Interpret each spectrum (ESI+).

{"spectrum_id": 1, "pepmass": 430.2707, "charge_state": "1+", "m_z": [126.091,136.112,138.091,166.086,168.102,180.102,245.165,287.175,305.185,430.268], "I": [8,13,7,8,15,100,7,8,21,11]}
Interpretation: The ion is C24H36N3O4+. Confidence 0.96. Eluted at 235 s.
Assigned peaks: 430.268 C24H36N3O4+ precursor; 305.185 C17H25N2O3+; 287.175 C17H23N2O2+; 245.165 C15H21N2O+; 180.102 C10H14NO2+; 168.102 C9H14NO2+; 166.086 C9H12NO2+; 138.091 C8H12NO+; 136.112 C9H14N+; 126.091 C7H12NO+

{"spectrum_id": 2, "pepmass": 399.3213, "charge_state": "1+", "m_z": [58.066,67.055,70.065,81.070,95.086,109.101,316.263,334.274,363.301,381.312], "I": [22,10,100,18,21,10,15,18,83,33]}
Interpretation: Ion C22H43N2O4+, likely [M+H]+ of C22H42N2O4; structure open. Confidence 0.92. Eluted at 235 s.
Assigned peaks: 381.312 C22H41N2O3+ (loss of H2O); 363.301 C22H39N2O2+ (loss of 2 H2O); 334.274 C21H36NO2+ (loss of CH7NO2); 316.263 C21H34NO+ (loss of CH9NO3); 109.101 C8H13+; 95.086 C7H11+; 81.070 C6H9+; 70.065 C4H8N+; 67.055 C5H7+; 58.066 C3H8N+

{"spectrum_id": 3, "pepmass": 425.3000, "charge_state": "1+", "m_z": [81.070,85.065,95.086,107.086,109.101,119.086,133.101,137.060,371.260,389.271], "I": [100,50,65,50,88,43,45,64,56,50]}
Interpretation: Best formula C23H40N2O5 as [M+H]+; not identified further. Eluted at 236 s.
Assigned peaks: 137.060 C8H9O2+; 133.101 C10H13+; 119.086 C9H11+; 109.101 C8H13+; 107.086 C8H11+; 95.086 C7H11+; 85.065 C5H9O+; 81.070 C6H9+

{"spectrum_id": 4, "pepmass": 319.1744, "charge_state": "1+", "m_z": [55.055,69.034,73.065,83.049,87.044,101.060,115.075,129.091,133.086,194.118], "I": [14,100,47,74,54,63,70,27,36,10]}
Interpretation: Ion C15H27O7+, likely [M+H]+ of C15H26O7; structure open. Confidence 0.96. Eluted at 237 s.
Assigned peaks: 133.086 C6H13O3+; 129.091 C7H13O2+; 115.075 C6H11O2+; 101.060 C5H9O2+; 87.044 C4H7O2+; 83.049 C5H7O+; 73.065 C4H9O+; 69.034 C4H5O+; 55.055 C4H7+

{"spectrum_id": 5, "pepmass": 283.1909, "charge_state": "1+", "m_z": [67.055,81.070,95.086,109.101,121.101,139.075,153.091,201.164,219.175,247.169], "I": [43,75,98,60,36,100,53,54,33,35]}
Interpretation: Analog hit: 1-methyl-4-(6-methylhept-5-en-2-yl)-2,3-dioxabicyclo[2.2.2]oct-5-ene | CC(C)=CCCC(C)C12C=CC(C)(CC1)OO2 | [M+H]+ | delta +46.0055 | +CH2O2. 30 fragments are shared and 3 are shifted. Likely C16H26O4, observed as [M+H]+. Treat the relationship as a lead only. Eluted at 239 s.
Assigned peaks: 247.169 C16H23O2+ (loss of 2 H2O); 219.175 C15H23O+ (loss of CH2O2 + H2O); 201.164 C15H21+ (loss of CH6O4); 153.091 C9H13O2+; 139.075 C8H11O2+; 121.101 C9H13+; 109.101 C8H13+; 95.086 C7H11+; 81.070 C6H9+; 67.055 C5H7+

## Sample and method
Source: Homo sapiens
Acquired on: Q Exactive
Sample metadata: extract: ethanol-water (9:1); clinical group: healthy; material: feces; method: C18 positive ESI, Q Exactive
Dataset: Amerindians UrbanizationGradient
Tags: feces, urine, skin, urban
